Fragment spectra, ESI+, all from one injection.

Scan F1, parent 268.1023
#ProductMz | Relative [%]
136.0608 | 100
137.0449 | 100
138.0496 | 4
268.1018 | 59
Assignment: Adenosine, Nc1ncnc2c1ncn2C1OC(CO)C(O)C1O; C10H13N5O4, [M+H]+. No standard was run. Likely class: Purine nucleosides. RT = 1.0 min.
Assigned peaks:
268.1018 C10H14N5O4+ precursor
137.0449 C5H5N4O+
136.0608 C5H6N5+ protonated adenine
Candidates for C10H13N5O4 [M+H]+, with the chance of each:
Adenosine, Nc1ncnc2c1ncn2C1OC(CO)C(O)C1O (0.91)
something else (0.09)

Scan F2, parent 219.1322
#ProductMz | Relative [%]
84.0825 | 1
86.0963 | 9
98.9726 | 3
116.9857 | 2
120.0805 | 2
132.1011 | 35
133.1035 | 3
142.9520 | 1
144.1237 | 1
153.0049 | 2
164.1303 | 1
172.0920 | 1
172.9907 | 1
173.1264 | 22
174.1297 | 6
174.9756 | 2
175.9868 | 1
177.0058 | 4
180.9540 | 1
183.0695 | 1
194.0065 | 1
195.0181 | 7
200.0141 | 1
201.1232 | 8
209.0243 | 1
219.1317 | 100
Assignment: Likely formula C9H18N2O4 ([M+H]+, ion C9H19N2O4+). Likely class: Carboxylic acids and derivatives. RT = 1.3 min.
Assigned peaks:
219.1317 C9H19N2O4+ precursor
201.1232 C9H17N2O3+
173.1264 C8H17N2O2+
132.1011 C6H14NO2+
120.0805 C8H10N+
86.0963 C5H12N+
Candidates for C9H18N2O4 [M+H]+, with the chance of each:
Serylleucine, CC(C)CC(NC(=O)C(N)CO)C(=O)O (0.33)
Ser-Ile, CCC(C)C(NC(=O)C(N)CO)C(=O)O (0.09)
something else (0.58)

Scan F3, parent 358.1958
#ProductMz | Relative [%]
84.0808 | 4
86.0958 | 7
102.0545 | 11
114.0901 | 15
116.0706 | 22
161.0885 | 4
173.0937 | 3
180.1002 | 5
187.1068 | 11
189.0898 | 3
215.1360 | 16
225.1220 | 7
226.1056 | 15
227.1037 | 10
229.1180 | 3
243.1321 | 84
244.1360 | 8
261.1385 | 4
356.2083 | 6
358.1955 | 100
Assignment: Likely formula C16H27N3O6 ([M+H]+, ion C16H28N3O6+). Likely class: Carboxylic acids and derivatives. RT = 1.7 min.
Assigned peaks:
358.1955 C16H28N3O6+ precursor
243.1321 C11H19N2O4+
226.1056 C11H16NO4+
225.1220 C11H17N2O3+
215.1360 C10H19N2O3+
187.1068 C8H15N2O3+
180.1002 C10H14NO2+
116.0706 C5H10NO2+
114.0901 C6H12NO+
102.0545 C4H8NO2+
86.0958 C5H12N+
84.0808 C5H10N+
Candidates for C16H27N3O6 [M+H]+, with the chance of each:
NCCCCCC(=O)NC(CCC(=O)O)C(=O)N1CCCC1C(=O)O (in silico) (0.17)
something else (0.83)

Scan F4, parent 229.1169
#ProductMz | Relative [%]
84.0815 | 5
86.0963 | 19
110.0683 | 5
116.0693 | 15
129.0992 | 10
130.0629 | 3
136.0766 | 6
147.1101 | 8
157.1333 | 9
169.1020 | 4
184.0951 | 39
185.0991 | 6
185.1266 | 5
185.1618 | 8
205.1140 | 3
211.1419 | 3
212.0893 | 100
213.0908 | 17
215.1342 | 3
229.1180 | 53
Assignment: Likely formula C10H16N2O4 ([M+H]+, ion C10H17N2O4+). Likely class: Carboxylic acids and derivatives. RT = 1.8 min.
Assigned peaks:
229.1180 C10H17N2O4+ precursor
212.0893 C10H14NO4+
185.1266 C9H17N2O2+
184.0951 C9H14NO3+
157.1333 C8H17N2O+
116.0693 C5H10NO2+
86.0963 C5H12N+
84.0815 C5H10N+
Candidates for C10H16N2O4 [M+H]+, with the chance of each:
NC(=O)CCCC(=O)N1CCCC1C(=O)O (in silico) (0.22)
CC(CC(N)=O)C(=O)N1CCCC1C(=O)O (0.05)
something else (0.73)

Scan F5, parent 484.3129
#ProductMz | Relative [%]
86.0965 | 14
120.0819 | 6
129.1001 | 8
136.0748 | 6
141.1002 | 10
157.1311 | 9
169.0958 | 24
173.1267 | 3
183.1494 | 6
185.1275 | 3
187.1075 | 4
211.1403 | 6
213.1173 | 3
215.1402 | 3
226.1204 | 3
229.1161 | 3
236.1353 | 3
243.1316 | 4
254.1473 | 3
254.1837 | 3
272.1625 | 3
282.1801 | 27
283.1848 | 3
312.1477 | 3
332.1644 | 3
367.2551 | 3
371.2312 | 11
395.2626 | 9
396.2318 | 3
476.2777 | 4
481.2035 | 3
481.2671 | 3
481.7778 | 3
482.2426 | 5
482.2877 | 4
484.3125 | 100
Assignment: Likely formula C23H41N5O6 ([M+H]+, ion C23H42N5O6+). Likely class: Polypeptides. RT = 2.8 min.
Assigned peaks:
484.3125 C23H42N5O6+ precursor
396.2318 C21H34NO6+
395.2626 C20H35N4O4+
371.2312 C22H31N2O3+
282.1801 C14H24N3O3+
254.1837 C13H24N3O2+
254.1473 C12H20N3O3+
243.1316 C11H19N2O4+
229.1161 C10H17N2O4+
226.1204 C15H16NO+
213.1173 C5H17N4O5+
211.1403 C6H19N4O4+
187.1075 C8H15N2O3+
185.1275 C9H17N2O2+
183.1494 C10H19N2O+
173.1267 C8H17N2O2+
169.0958 C8H13N2O2+
141.1002 C7H13N2O+
136.0748 C8H10NO+
86.0965 C5H12N+

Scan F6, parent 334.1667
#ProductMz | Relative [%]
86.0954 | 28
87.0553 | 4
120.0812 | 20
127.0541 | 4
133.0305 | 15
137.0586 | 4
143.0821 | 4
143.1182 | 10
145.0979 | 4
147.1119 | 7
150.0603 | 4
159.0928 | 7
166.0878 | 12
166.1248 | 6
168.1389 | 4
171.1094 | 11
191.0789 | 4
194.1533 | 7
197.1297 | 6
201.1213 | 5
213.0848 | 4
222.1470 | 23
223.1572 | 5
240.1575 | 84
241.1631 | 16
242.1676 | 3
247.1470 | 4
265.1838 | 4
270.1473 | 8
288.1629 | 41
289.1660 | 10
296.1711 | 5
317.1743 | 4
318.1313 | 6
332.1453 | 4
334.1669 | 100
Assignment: Likely formula C15H27NO5S ([M+H]+, ion C15H28NO5S+). RT = 2.9 min.
Assigned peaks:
334.1669 C15H28NO5S+ precursor
288.1629 C14H26NO3S+
240.1575 C13H22NO3+
222.1470 C13H20NO2+
194.1533 C12H20NO+
166.0878 C6H16NO2S+
137.0586 C8H9O2+
133.0305 C5H9O2S+
127.0541 C10H7+
120.0812 C8H10N+
86.0954 C5H12N+
Candidates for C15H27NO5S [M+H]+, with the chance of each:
CSCCC(NC(=O)CCCCCCCCC(=O)O)C(=O)O (in silico) (0.16)
something else (0.84)

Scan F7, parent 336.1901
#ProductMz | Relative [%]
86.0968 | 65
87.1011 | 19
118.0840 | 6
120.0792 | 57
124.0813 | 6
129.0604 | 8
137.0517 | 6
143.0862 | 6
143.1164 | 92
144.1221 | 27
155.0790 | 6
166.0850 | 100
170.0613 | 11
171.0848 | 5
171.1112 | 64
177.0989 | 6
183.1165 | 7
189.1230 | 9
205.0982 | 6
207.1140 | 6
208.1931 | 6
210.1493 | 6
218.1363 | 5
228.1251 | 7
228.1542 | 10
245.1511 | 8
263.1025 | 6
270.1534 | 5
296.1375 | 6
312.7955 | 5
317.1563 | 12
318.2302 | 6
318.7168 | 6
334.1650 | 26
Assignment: Likely formula C17H25N3O4 ([M+H]+, ion C17H26N3O4+). RT = 3.0 min.
Assigned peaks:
263.1025 C13H15N2O4+
245.1511 C16H21O2+
218.1363 C10H20NO4+
210.1493 C12H20NO2+
207.1140 C16H15+
205.0982 C16H13+
189.1230 C8H17N2O3+
183.1165 C14H15+
171.1112 C8H15N2O2+
166.0850 C9H12NO2+
155.0790 C7H11N2O2+
143.1164 C7H15N2O+
120.0792 C8H10N+
118.0840 C5H12NO2+
86.0968 C5H12N+
Candidates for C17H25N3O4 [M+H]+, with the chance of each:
Gly-Leu-Phe, CC(C)CC(NC(=O)CN)C(=O)NC(Cc1ccccc1)C(=O)O (0.30)
Gly-Ile-Phe, CCC(C)C(NC(=O)CN)C(=O)NC(Cc1ccccc1)C(=O)O (0.07)
something else (0.63)

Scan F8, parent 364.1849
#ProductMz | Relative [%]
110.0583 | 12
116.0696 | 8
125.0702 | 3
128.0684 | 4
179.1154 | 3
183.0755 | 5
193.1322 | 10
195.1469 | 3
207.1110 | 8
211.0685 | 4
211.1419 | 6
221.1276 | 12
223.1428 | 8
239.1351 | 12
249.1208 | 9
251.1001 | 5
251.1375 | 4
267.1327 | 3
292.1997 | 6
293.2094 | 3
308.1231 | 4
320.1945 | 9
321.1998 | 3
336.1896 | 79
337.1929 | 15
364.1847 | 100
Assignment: The ion is C18H26N3O5+. RT = 3.5 min.
Assigned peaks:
364.1847 C18H26N3O5+ precursor
336.1896 C17H26N3O4+
320.1945 C17H26N3O3+
308.1231 C14H18N3O5+
292.1997 C16H26N3O2+
267.1327 C13H19N2O4+
251.1375 C13H19N2O3+
251.1001 C12H15N2O4+
249.1208 C13H17N2O3+
239.1351 C12H19N2O3+
223.1428 C12H19N2O2+
221.1276 C12H17N2O2+
211.1419 C11H19N2O2+
211.0685 C9H11N2O4+
207.1110 C11H15N2O2+
195.1469 C11H19N2O+
193.1322 C11H17N2O+
183.0755 C8H11N2O3+
128.0684 C6H10NO2+
116.0696 C5H10NO2+
110.0583 C6H8NO+

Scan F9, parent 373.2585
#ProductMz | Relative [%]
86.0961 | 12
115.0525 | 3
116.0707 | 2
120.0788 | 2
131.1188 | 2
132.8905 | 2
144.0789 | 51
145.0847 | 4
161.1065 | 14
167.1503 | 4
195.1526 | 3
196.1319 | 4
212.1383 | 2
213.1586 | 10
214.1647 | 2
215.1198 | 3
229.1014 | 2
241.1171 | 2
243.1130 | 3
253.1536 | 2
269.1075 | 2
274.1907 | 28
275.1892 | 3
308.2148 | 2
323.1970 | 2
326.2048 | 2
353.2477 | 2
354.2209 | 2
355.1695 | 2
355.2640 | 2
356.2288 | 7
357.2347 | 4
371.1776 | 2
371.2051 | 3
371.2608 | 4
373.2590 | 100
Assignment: Likely formula C21H32N4O2 ([M+H]+, ion C21H33N4O2+). Likely class: Carboxylic acids and derivatives. RT = 3.7 min.
Assigned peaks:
373.2590 C21H33N4O2+ precursor
356.2288 C21H30N3O2+
274.1907 C16H24N3O+
243.1130 C14H15N2O2+
213.1586 C11H21N2O2+
196.1319 C11H18NO2+
161.1065 C10H13N2+
144.0789 C10H10N+
115.0525 C9H7+
86.0961 C5H12N+

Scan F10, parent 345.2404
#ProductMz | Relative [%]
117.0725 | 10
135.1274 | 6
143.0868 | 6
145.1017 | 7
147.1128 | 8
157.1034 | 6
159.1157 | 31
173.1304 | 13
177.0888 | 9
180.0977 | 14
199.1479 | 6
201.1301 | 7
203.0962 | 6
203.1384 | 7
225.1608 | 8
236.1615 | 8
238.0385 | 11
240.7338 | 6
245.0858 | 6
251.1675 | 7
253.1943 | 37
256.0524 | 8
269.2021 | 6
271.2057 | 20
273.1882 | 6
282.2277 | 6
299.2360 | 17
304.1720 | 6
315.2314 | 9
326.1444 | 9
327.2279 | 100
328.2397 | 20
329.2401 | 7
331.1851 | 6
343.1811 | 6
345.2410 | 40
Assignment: The ion is C22H33O3+. RT = 4.4 min.
Assigned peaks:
345.2410 C22H33O3+ precursor
327.2279 C22H31O2+
315.2314 C21H31O2+
299.2360 C21H31O+
271.2057 C19H27O+
253.1943 C19H25+
225.1608 C17H21+
199.1479 C15H19+
177.0888 C11H13O2+
173.1304 C13H17+
159.1157 C12H15+

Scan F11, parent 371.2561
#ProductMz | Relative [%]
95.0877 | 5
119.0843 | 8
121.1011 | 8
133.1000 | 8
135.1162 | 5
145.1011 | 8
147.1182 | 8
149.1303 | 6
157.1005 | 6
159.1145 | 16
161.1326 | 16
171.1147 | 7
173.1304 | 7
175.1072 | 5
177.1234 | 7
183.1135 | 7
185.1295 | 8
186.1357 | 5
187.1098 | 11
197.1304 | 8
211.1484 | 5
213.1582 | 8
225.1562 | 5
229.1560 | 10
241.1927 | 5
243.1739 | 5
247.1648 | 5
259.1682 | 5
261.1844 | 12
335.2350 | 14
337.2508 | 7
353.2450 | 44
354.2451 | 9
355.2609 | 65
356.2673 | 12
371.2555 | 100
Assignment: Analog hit: 1,3,12-Trihydroxycholan-24-oic acid | CC(CCC(=O)O)C1CCC2C3CCC4CC(O)CC(O)C4(C)C3CC(O)C12C | [M+H-2H2O]+ | delta -2.0157 | -H2. 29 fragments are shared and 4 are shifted. Ion formula C24H35O3+. The scaffold is a hypothesis. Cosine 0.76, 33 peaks. RT = 5.2 min.
Assigned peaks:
371.2555 C24H35O3+ precursor
353.2450 C24H33O2+
335.2350 C24H31O+
261.1844 C17H25O2+
259.1682 C17H23O2+
241.1927 C18H25+
229.1560 C16H21O+
211.1484 C16H19+
197.1304 C15H17+
187.1098 C13H15O+
185.1295 C14H17+
173.1304 C13H17+
171.1147 C13H15+
161.1326 C12H17+
159.1145 C12H15+
157.1005 C12H13+
149.1303 C11H17+
145.1011 C11H13+
135.1162 C10H15+
133.1000 C10H13+
121.1011 C9H13+
119.0843 C9H11+

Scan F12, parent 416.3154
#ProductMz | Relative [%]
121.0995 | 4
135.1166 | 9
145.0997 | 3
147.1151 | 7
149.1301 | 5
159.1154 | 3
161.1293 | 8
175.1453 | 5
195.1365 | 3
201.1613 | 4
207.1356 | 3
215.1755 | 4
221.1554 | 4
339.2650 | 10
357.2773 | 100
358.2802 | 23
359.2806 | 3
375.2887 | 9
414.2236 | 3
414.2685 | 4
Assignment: The ion is C26H42NO3+. RT = 5.8 min.
Assigned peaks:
375.2887 C24H39O3+
357.2773 C24H37O2+
339.2650 C24H35O+
201.1613 C15H21+
175.1453 C13H19+
149.1301 C11H17+
147.1151 C11H15+
135.1166 C10H15+
121.0995 C9H13+

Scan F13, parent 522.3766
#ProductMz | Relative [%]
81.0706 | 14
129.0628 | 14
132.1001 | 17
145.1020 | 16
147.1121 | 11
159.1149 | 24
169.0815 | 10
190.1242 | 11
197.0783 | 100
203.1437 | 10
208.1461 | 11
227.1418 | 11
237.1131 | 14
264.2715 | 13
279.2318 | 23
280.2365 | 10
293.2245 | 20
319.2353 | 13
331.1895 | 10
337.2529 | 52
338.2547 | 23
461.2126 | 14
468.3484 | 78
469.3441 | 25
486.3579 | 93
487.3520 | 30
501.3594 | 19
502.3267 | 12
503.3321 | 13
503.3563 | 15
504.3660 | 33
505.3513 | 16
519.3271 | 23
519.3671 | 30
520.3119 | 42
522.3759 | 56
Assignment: The ion is C30H52NO6+. Likely class: Steroids and steroid derivatives. RT = 6.1 min.
Assigned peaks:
522.3759 C30H52NO6+ precursor
505.3513 C30H49O6+
504.3660 C30H50NO5+
486.3579 C30H48NO4+
468.3484 C30H46NO3+
337.2529 C17H37O6+
279.2318 C18H31O2+
227.1418 C16H19O+
197.0783 C10H13O4+
159.1149 C12H15+
132.1001 C6H14NO2+
81.0706 C6H9+
Candidates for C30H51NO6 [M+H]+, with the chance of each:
CC(CCC(=O)NCCCCCC(=O)O)C1CCC2C3C(O)CC4CC(O)CCC4(C)C3CC(O)C12C (0.32)
CCOC(=O)CCCNC(=O)CCC(C)C1CCC2C3C(O)CC4CC(O)CCC4(C)C3CC(O)C12C (0.07)
COC(=O)C(NC(=O)CCC(C)C1CCC2C3C(O)CC4CC(O)CCC4(C)C3CC(O)C12C)C(C)C (0.07)
CCC(C)C(NC(=O)CCC(C)C1CCC2C3CC(O)C4CC(O)CCC4(C)C3CC(O)C12C)C(=O)O (0.04)
something else (0.50)

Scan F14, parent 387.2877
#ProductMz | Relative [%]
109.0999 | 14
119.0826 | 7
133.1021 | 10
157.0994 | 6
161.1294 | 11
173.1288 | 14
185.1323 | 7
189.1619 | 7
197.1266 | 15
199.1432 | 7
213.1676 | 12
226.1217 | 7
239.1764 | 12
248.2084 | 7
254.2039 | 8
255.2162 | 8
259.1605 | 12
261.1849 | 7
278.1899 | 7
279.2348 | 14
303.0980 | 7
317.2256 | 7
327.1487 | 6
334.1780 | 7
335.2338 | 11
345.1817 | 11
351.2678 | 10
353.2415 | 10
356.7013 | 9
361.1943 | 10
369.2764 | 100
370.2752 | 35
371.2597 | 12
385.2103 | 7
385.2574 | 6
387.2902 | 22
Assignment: The ion is C25H39O3+. RT = 6.1 min.
Assigned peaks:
387.2902 C25H39O3+ precursor
369.2764 C25H37O2+
353.2415 C24H33O2+
351.2678 C25H35O+
335.2338 C24H31O+
317.2256 C24H29+
261.1849 C17H25O2+
239.1764 C18H23+
189.1619 C14H21+
185.1323 C14H17+
157.0994 C12H13+
109.0999 C8H13+
Candidates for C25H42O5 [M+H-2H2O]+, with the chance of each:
Homocholic acid, CC(CCCC(=O)O)C1CCC2C3C(O)CC4CC(O)CCC4(C)C3CC(O)C12C (0.15)
something else (0.85)

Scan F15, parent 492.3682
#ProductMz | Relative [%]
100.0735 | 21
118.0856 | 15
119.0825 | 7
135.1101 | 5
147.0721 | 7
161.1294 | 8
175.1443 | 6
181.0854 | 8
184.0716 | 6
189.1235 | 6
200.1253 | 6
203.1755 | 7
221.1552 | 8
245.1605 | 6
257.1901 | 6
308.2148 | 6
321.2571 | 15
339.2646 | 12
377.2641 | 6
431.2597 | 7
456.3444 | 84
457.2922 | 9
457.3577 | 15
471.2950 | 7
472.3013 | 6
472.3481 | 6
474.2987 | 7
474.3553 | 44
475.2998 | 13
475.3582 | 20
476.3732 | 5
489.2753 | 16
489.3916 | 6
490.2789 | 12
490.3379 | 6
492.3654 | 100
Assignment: The ion is C29H50NO5+. Likely class: Steroids and steroid derivatives. RT = 6.2 min.
Assigned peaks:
492.3654 C29H50NO5+ precursor
474.3553 C29H48NO4+
456.3444 C29H46NO3+
377.2641 C23H37O4+
257.1901 C18H25O+
200.1253 C10H18NO3+
181.0854 C10H13O3+
118.0856 C5H12NO2+
100.0735 C5H10NO+
Candidates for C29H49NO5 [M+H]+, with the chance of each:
CCC(NC(=O)CCC(C)C1CCC2C3C(O)CC4CC(O)CCC4(C)C3CCC12C)C(=O)OC (0.09)
COC(=O)C(C)CNC(=O)CCC(C)C1CCC2C3C(O)CC4CC(O)CCC4(C)C3CCC12C (0.06)
CC(CCC(=O)NCCCCC(=O)O)C1CCC2C3CCC4CC(O)CCC4(C)C3CC(O)C12C (in silico) (0.04)
CCOC(=O)CCNC(=O)CCC(C)C1CCC2C3C(O)CC4CC(O)CCC4(C)C3CCC12C (0.04)
something else (0.77)

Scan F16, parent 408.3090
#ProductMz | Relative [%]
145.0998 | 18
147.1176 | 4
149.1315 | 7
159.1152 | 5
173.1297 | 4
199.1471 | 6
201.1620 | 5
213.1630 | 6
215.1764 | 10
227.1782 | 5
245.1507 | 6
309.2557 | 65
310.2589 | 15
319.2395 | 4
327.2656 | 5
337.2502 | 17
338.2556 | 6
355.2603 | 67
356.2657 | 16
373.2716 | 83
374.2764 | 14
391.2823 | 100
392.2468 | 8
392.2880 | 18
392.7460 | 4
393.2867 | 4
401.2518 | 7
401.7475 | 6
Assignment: [M+NH4]+ of C24H38O4. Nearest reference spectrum 12-Ketolithocholic acid, CC(CCC(=O)O)C1CCC2C3CCC4CC(O)CCC4(C)C3CC(=O)C12C; the fit is partial, so an isomer is as likely. Class: Lipids and lipid-like molecules / Steroids and steroid derivatives. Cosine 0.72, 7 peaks. RT = 6.3 min.
Assigned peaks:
391.2823 C24H39O4+
373.2716 C24H37O3+
355.2603 C24H35O2+
337.2502 C24H33O+
309.2557 C23H33+

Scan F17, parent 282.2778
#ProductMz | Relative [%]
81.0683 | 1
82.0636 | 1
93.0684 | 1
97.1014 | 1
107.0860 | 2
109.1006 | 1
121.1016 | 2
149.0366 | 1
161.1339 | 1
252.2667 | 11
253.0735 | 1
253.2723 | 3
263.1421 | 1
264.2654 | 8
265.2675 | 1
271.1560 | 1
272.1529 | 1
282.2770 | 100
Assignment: The ion is C18H36NO+. RT = 6.9 min.
Assigned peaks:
282.2770 C18H36NO+ precursor
264.2654 C18H34N+
252.2667 C17H34N+
121.1016 C9H13+
109.1006 C8H13+
107.0860 C8H11+
97.1014 C7H13+
93.0684 C7H9+
82.0636 C5H8N+
81.0683 C6H9+

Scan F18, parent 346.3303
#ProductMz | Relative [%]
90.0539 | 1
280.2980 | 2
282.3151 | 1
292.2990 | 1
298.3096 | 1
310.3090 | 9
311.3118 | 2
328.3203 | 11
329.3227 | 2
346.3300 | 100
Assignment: Likely formula C20H43NO3 ([M+H]+, ion C20H44NO3+). RT = 7.5 min.
Assigned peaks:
346.3300 C20H44NO3+ precursor
328.3203 C20H42NO2+
310.3090 C20H40NO+
298.3096 C19H40NO+
292.2990 C20H38N+
282.3151 C19H40N+
280.2980 C19H38N+
90.0539 C3H8NO2+

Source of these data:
Source: Mus musculus
Acquired on: maXis
Preparation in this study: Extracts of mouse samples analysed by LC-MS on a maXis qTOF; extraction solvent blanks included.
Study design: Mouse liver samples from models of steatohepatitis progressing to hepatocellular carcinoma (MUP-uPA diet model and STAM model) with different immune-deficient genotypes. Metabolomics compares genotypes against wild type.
Genotype: wild type
Model: MUP-uPA
Data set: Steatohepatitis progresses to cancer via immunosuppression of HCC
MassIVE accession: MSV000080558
